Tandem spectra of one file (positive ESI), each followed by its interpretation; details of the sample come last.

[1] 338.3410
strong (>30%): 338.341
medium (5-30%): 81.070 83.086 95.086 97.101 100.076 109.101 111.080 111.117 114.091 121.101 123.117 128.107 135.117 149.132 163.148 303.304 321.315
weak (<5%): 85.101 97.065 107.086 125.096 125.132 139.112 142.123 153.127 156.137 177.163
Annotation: Likely formula C22H43NO ([M+H]+, ion C22H44NO+). Likely class: Fatty Acyls. tR 19.0 min. Collision energy 25.
Fragment ions: 338.341: C22H44NO+ (precursor) | 321.315: C22H41O+ (NH3 lost) | 177.163: C13H21+ | 163.148: C12H19+ | 153.127: C10H17O+ | 149.132: C11H17+ | 142.123: C8H16NO+ | 139.112: C9H15O+ | 135.117: C10H15+ | 128.107: C7H14NO+ | 125.132: C9H17+ | 125.096: C8H13O+ | 123.117: C9H15+ | 121.101: C9H13+ | 114.091: C6H12NO+ | 111.117: C8H15+ | 111.080: C7H11O+ | 109.101: C8H13+ | 107.086: C8H11+ | 100.076: C5H10NO+ | 97.101: C7H13+ | 97.065: C6H9O+ | 95.086: C7H11+ | 85.101: C6H13+ | 83.086: C6H11+ | 81.070: C6H9+

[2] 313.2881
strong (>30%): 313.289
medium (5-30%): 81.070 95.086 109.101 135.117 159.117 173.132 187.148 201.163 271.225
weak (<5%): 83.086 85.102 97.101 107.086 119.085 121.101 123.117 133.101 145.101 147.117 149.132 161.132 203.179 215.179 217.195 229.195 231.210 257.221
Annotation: Ion formula C23H37+; adduct and structure open. May be an in-source fragment. tR 18.9 min. Collision energy 25.
Fragment ions: 313.289: C23H37+ (precursor) | 229.195: C17H25+ (C6H12 lost) | 217.195: C16H25+ (C7H12 lost) | 215.179: C16H23+ (C7H14 lost) | 203.179: C15H23+ | 201.163: C15H21+ | 187.148: C14H19+ | 173.132: C13H17+ | 161.132: C12H17+ | 159.117: C12H15+ | 149.132: C11H17+ | 147.117: C11H15+ | 145.101: C11H13+ | 135.117: C10H15+ | 133.101: C10H13+ | 123.117: C9H15+ | 121.101: C9H13+ | 119.085: C9H11+ | 109.101: C8H13+ | 107.086: C8H11+ | 97.101: C7H13+ | 95.086: C7H11+ | 85.102: C6H13+ | 83.086: C6H11+ | 81.070: C6H9+

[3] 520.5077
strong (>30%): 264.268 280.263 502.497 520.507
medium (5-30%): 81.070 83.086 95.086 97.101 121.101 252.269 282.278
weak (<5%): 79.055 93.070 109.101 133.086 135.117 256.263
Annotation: Level 3: Cer 18:1;O2/16:0 | C34H67NO3 | [M+H-H2O]+. Double-bond positions are not determined. tR 18.9 min. Collision energy 25.
Fragment ions: 520.507: C34H66NO2+ (precursor) | 502.497: C34H64NO+ (H2O lost) | 280.263: C18H34NO+ | 264.268: C18H34N+ | 256.263: C16H34NO+ | 252.269: C17H34N+ | 135.117: C10H15+ | 121.101: C9H13+ | 97.101: C7H13+ | 95.086: C7H11+ | 83.086: C6H11+ | 81.070: C6H9+

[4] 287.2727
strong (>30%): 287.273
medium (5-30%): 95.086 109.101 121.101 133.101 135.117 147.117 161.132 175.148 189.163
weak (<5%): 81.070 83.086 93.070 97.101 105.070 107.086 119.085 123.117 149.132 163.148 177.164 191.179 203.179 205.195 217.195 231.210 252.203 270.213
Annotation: Ion formula C21H35+; adduct and structure open. tR 19.0 min. Collision energy 25.
Fragment ions: 287.273: C21H35+ (precursor) | 231.210: C17H27+ (C4H8 lost) | 217.195: C16H25+ (C5H10 lost) | 205.195: C15H25+ (C6H10 lost) | 203.179: C15H23+ (C6H12 lost) | 191.179: C14H23+ (C7H12 lost) | 189.163: C14H21+ (C7H14 lost) | 177.164: C13H21+ | 175.148: C13H19+ | 163.148: C12H19+ | 161.132: C12H17+ | 149.132: C11H17+ | 147.117: C11H15+ | 135.117: C10H15+ | 133.101: C10H13+ | 123.117: C9H15+ | 121.101: C9H13+ | 119.085: C9H11+ | 109.101: C8H13+ | 107.086: C8H11+ | 105.070: C8H9+ | 97.101: C7H13+ | 95.086: C7H11+ | 93.070: C7H9+ | 83.086: C6H11+ | 81.070: C6H9+

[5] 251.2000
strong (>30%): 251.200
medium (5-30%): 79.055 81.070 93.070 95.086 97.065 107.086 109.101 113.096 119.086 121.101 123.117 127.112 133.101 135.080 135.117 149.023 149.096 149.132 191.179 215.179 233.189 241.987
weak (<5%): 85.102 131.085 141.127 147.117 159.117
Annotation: Ion formula C16H27O2+; adduct and structure open. tR 19.0 min. Collision energy 25.
Fragment ions: 251.200: C16H27O2+ (precursor) | 233.189: C16H25O+ (H2O lost) | 215.179: C16H23+ (2 H2O lost) | 191.179: C14H23+ (C2H4O2 lost) | 149.132: C11H17+ | 149.096: C10H13O+ | 147.117: C11H15+ | 141.127: C9H17O+ | 135.117: C10H15+ | 135.080: C9H11O+ | 133.101: C10H13+ | 131.085: C10H11+ | 127.112: C8H15O+ | 123.117: C9H15+ | 121.101: C9H13+ | 119.086: C9H11+ | 113.096: C7H13O+ | 109.101: C8H13+ | 107.086: C8H11+ | 97.065: C6H9O+ | 95.086: C7H11+ | 93.070: C7H9+ | 85.102: C6H13+ | 81.070: C6H9+ | 79.055: C6H7+

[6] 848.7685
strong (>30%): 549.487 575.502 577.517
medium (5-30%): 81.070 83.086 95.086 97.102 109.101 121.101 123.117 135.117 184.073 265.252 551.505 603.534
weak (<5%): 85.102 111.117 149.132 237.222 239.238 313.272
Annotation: Lipid: TG 50:2 (C53H98O6, [M+NH4]+). tR 19.0 min. Collision energy 25.
Fragment ions: 603.534: C39H71O4+ | 575.502: C37H67O4+ | 551.505: C35H67O4+ | 549.487: C35H65O4+ | 265.252: C18H33O+ | 237.222: C16H29O+ | 135.117: C10H15+ | 123.117: C9H15+ | 121.101: C9H13+ | 109.101: C8H13+ | 97.102: C7H13+ | 95.086: C7H11+ | 85.102: C6H13+ | 83.086: C6H11+ | 81.070: C6H9+

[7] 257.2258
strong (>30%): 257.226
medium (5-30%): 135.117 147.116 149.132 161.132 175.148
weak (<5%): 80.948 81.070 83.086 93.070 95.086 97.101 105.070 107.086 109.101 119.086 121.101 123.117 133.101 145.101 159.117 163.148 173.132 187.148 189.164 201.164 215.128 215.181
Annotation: Ion formula C19H29+; adduct and structure open. Likely class: Steroids and steroid derivatives. tR 18.9 min. Collision energy 25.
Fragment ions: 257.226: C19H29+ (precursor) | 201.164: C15H21+ (C4H8 lost) | 189.164: C14H21+ (C5H8 lost) | 187.148: C14H19+ (C5H10 lost) | 175.148: C13H19+ (C6H10 lost) | 173.132: C13H17+ (C6H12 lost) | 163.148: C12H19+ (C7H10 lost) | 161.132: C12H17+ (C7H12 lost) | 159.117: C12H15+ (C7H14 lost) | 149.132: C11H17+ | 147.116: C11H15+ | 145.101: C11H13+ | 135.117: C10H15+ | 133.101: C10H13+ | 123.117: C9H15+ | 121.101: C9H13+ | 119.086: C9H11+ | 109.101: C8H13+ | 107.086: C8H11+ | 105.070: C8H9+ | 97.101: C7H13+ | 95.086: C7H11+ | 93.070: C7H9+ | 83.086: C6H11+ | 81.070: C6H9+

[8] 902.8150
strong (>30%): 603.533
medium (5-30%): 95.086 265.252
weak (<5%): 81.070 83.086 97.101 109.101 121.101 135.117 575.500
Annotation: [M+NH4]+ of TG 54:3, C57H104O6 (rule-based lipid annotation). tR 18.9 min. Collision energy 25.
Fragment ions: 603.533: C39H71O4+ | 265.252: C18H33O+ | 97.101: C7H13+ | 95.086: C7H11+ | 83.086: C6H11+ | 81.070: C6H9+

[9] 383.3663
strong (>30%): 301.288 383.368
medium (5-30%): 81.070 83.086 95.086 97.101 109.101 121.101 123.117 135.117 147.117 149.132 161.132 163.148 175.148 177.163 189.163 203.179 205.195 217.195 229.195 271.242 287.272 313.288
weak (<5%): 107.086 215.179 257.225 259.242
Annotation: Ion formula C28H47+; adduct and structure open. Likely class: Steroids and steroid derivatives. tR 18.9 min. Collision energy 25.
Fragment ions: 383.368: C28H47+ (precursor) | 301.288: C22H37+ (C6H10 lost) | 271.242: C20H31+ | 259.242: C19H31+ | 229.195: C17H25+ | 217.195: C16H25+ | 215.179: C16H23+ | 205.195: C15H25+ | 203.179: C15H23+ | 189.163: C14H21+ | 177.163: C13H21+ | 175.148: C13H19+ | 163.148: C12H19+ | 161.132: C12H17+ | 149.132: C11H17+ | 147.117: C11H15+ | 135.117: C10H15+ | 123.117: C9H15+ | 121.101: C9H13+ | 109.101: C8H13+ | 107.086: C8H11+ | 97.101: C7H13+ | 95.086: C7H11+ | 83.086: C6H11+ | 81.070: C6H9+

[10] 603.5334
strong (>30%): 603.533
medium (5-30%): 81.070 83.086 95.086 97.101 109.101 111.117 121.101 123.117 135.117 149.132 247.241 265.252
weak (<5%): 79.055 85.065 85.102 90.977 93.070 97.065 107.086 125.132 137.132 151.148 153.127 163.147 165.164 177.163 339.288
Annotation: Ion formula C39H71O4+; adduct and structure open. Likely class: Glycerolipids. tR 19.0 min. Collision energy 25.
Fragment ions: 603.533: C39H71O4+ (precursor) | 265.252: C18H33O+ | 247.241: C18H31+ | 177.163: C13H21+ | 165.164: C12H21+ | 163.147: C12H19+ | 153.127: C10H17O+ | 151.148: C11H19+ | 149.132: C11H17+ | 137.132: C10H17+ | 135.117: C10H15+ | 125.132: C9H17+ | 123.117: C9H15+ | 121.101: C9H13+ | 111.117: C8H15+ | 109.101: C8H13+ | 107.086: C8H11+ | 97.101: C7H13+ | 97.065: C6H9O+ | 95.086: C7H11+ | 93.070: C7H9+ | 85.102: C6H13+ | 85.065: C5H9O+ | 83.086: C6H11+ | 81.070: C6H9+ | 79.055: C6H7+

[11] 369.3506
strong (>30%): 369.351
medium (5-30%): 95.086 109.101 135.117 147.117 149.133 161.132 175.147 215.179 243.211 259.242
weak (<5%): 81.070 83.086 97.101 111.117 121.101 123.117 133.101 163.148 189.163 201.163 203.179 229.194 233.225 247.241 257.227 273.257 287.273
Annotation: Ion formula C27H45+; adduct and structure open. Likely class: Steroids and steroid derivatives. tR 19.0 min. Collision energy 25.
Fragment ions: 369.351: C27H45+ (precursor) | 287.273: C21H35+ (C6H10 lost) | 273.257: C20H33+ (C7H12 lost) | 259.242: C19H31+ | 257.227: C19H29+ | 243.211: C18H27+ | 215.179: C16H23+ | 203.179: C15H23+ | 201.163: C15H21+ | 175.147: C13H19+ | 163.148: C12H19+ | 161.132: C12H17+ | 149.133: C11H17+ | 147.117: C11H15+ | 135.117: C10H15+ | 133.101: C10H13+ | 123.117: C9H15+ | 121.101: C9H13+ | 111.117: C8H15+ | 109.101: C8H13+ | 97.101: C7H13+ | 95.086: C7H11+ | 83.086: C6H11+ | 81.070: C6H9+

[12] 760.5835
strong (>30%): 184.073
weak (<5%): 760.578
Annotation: Lipid: PC 34:1 (C42H82NO8P, [M+H]+). tR 19.0 min. Collision energy 25.
Fragment ions: 760.578: C42H83NO8P+ (precursor) | 184.073: C5H15NO4P+

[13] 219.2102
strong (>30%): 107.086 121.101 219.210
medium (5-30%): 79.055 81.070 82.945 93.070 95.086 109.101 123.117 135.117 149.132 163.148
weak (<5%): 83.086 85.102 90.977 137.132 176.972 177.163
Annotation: Ion formula C16H27+; adduct and structure open. tR 18.9 min. Collision energy 25.
Fragment ions: 219.210: C16H27+ (precursor) | 177.163: C13H21+ (C3H6 lost) | 163.148: C12H19+ (C4H8 lost) | 149.132: C11H17+ (C5H10 lost) | 137.132: C10H17+ (C6H10 lost) | 135.117: C10H15+ (C6H12 lost) | 123.117: C9H15+ (C7H12 lost) | 121.101: C9H13+ (C7H14 lost) | 109.101: C8H13+ | 107.086: C8H11+ | 95.086: C7H11+ | 93.070: C7H9+ | 85.102: C6H13+ | 83.086: C6H11+ | 81.070: C6H9+ | 79.055: C6H7+

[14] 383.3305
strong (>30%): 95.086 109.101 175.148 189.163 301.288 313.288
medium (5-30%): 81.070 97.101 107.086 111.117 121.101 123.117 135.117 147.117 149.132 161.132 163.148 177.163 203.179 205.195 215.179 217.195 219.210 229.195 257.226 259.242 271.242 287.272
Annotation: Ion formula C27H43O+; adduct and structure open. tR 18.9 min. Collision energy 25.
Fragment ions: 313.288: C23H37+ (C4H6O lost) | 301.288: C22H37+ (C5H6O lost) | 271.242: C20H31+ | 259.242: C19H31+ | 257.226: C19H29+ | 229.195: C17H25+ | 219.210: C16H27+ | 217.195: C16H25+ | 215.179: C16H23+ | 205.195: C15H25+ | 203.179: C15H23+ | 189.163: C14H21+ | 177.163: C13H21+ | 175.148: C13H19+ | 163.148: C12H19+ | 161.132: C12H17+ | 149.132: C11H17+ | 147.117: C11H15+ | 135.117: C10H15+ | 123.117: C9H15+ | 121.101: C9H13+ | 111.117: C8H15+ | 109.101: C8H13+ | 107.086: C8H11+ | 97.101: C7H13+ | 95.086: C7H11+ | 81.070: C6H9+

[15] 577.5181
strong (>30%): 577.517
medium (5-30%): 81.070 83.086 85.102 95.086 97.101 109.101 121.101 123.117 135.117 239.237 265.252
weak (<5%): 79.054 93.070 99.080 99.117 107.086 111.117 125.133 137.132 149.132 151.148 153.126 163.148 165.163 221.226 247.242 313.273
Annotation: Ion formula C37H69O4+; adduct and structure open. Likely class: Glycerolipids. tR 18.9 min. Collision energy 25.
Fragment ions: 577.517: C37H69O4+ (precursor) | 265.252: C18H33O+ | 247.242: C18H31+ | 239.237: C16H31O+ | 221.226: C16H29+ | 165.163: C12H21+ | 163.148: C12H19+ | 151.148: C11H19+ | 149.132: C11H17+ | 137.132: C10H17+ | 135.117: C10H15+ | 125.133: C9H17+ | 123.117: C9H15+ | 121.101: C9H13+ | 111.117: C8H15+ | 109.101: C8H13+ | 107.086: C8H11+ | 99.117: C7H15+ | 97.101: C7H13+ | 95.086: C7H11+ | 93.070: C7H9+ | 85.102: C6H13+ | 83.086: C6H11+ | 81.070: C6H9+ | 79.054: C6H7+

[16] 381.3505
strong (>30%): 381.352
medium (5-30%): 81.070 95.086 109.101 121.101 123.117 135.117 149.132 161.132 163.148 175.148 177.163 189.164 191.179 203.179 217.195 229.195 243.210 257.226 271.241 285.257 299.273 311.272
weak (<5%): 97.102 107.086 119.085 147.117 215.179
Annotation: Ion formula C28H45+; adduct and structure open. Likely class: Steroids and steroid derivatives. tR 18.9 min. Collision energy 25.
Fragment ions: 381.352: C28H45+ (precursor) | 299.273: C22H35+ (C6H10 lost) | 229.195: C17H25+ | 217.195: C16H25+ | 215.179: C16H23+ | 203.179: C15H23+ | 191.179: C14H23+ | 189.164: C14H21+ | 177.163: C13H21+ | 175.148: C13H19+ | 163.148: C12H19+ | 161.132: C12H17+ | 149.132: C11H17+ | 147.117: C11H15+ | 135.117: C10H15+ | 123.117: C9H15+ | 121.101: C9H13+ | 119.085: C9H11+ | 109.101: C8H13+ | 107.086: C8H11+ | 97.102: C7H13+ | 95.086: C7H11+ | 81.070: C6H9+

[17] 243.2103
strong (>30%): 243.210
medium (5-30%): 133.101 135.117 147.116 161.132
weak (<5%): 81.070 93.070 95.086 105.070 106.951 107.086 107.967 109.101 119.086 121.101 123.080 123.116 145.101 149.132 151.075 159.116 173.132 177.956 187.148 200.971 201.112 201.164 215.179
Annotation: Ion formula C18H27+; adduct and structure open. tR 18.9 min. Collision energy 25.
Fragment ions: 243.210: C18H27+ (precursor) | 215.179: C16H23+ (C2H4 lost) | 201.164: C15H21+ (C3H6 lost) | 187.148: C14H19+ (C4H8 lost) | 173.132: C13H17+ (C5H10 lost) | 161.132: C12H17+ (C6H10 lost) | 159.116: C12H15+ (C6H12 lost) | 149.132: C11H17+ (C7H10 lost) | 147.116: C11H15+ (C7H12 lost) | 145.101: C11H13+ (C7H14 lost) | 135.117: C10H15+ | 133.101: C10H13+ | 123.116: C9H15+ | 121.101: C9H13+ | 119.086: C9H11+ | 109.101: C8H13+ | 107.086: C8H11+ | 105.070: C8H9+ | 95.086: C7H11+ | 93.070: C7H9+ | 81.070: C6H9+

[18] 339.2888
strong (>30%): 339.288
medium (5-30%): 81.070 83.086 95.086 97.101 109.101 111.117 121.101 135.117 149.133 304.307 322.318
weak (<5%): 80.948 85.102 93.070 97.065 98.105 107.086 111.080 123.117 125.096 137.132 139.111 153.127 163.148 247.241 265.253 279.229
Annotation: Ion formula C21H39O3+; adduct and structure open. Likely class: Glycerolipids. tR 19.0 min. Collision energy 25.
Fragment ions: 339.288: C21H39O3+ (precursor) | 265.253: C18H33O+ (C3H6O2 lost) | 163.148: C12H19+ | 153.127: C10H17O+ | 149.133: C11H17+ | 139.111: C9H15O+ | 137.132: C10H17+ | 135.117: C10H15+ | 125.096: C8H13O+ | 123.117: C9H15+ | 121.101: C9H13+ | 111.117: C8H15+ | 111.080: C7H11O+ | 109.101: C8H13+ | 107.086: C8H11+ | 97.101: C7H13+ | 97.065: C6H9O+ | 95.086: C7H11+ | 93.070: C7H9+ | 85.102: C6H13+ | 83.086: C6H11+ | 81.070: C6H9+

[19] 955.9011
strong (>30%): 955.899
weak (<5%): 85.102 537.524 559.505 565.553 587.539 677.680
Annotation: Unknown. tR 19.0 min. Collision energy 25.

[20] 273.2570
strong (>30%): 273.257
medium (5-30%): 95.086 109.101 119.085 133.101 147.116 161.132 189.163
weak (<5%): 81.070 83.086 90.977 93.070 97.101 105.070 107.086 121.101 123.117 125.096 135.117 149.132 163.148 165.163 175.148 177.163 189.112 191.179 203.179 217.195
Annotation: Ion formula C20H33+; adduct and structure open. tR 18.9 min. Collision energy 25.
Fragment ions: 273.257: C20H33+ (precursor) | 217.195: C16H25+ (C4H8 lost) | 203.179: C15H23+ (C5H10 lost) | 191.179: C14H23+ (C6H10 lost) | 189.163: C14H21+ (C6H12 lost) | 177.163: C13H21+ (C7H12 lost) | 175.148: C13H19+ (C7H14 lost) | 165.163: C12H21+ | 163.148: C12H19+ | 161.132: C12H17+ | 149.132: C11H17+ | 147.116: C11H15+ | 135.117: C10H15+ | 133.101: C10H13+ | 123.117: C9H15+ | 121.101: C9H13+ | 119.085: C9H11+ | 109.101: C8H13+ | 107.086: C8H11+ | 105.070: C8H9+ | 97.101: C7H13+ | 95.086: C7H11+ | 93.070: C7H9+ | 83.086: C6H11+ | 81.070: C6H9+

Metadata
Sample origin: Homo sapiens
Mass spectrometer: ABI Sciex 6600 TripleTOF
Strain: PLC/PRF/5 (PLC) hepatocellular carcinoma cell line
Material: Cultured cells
Genotype: circLARP2 knockout
Sample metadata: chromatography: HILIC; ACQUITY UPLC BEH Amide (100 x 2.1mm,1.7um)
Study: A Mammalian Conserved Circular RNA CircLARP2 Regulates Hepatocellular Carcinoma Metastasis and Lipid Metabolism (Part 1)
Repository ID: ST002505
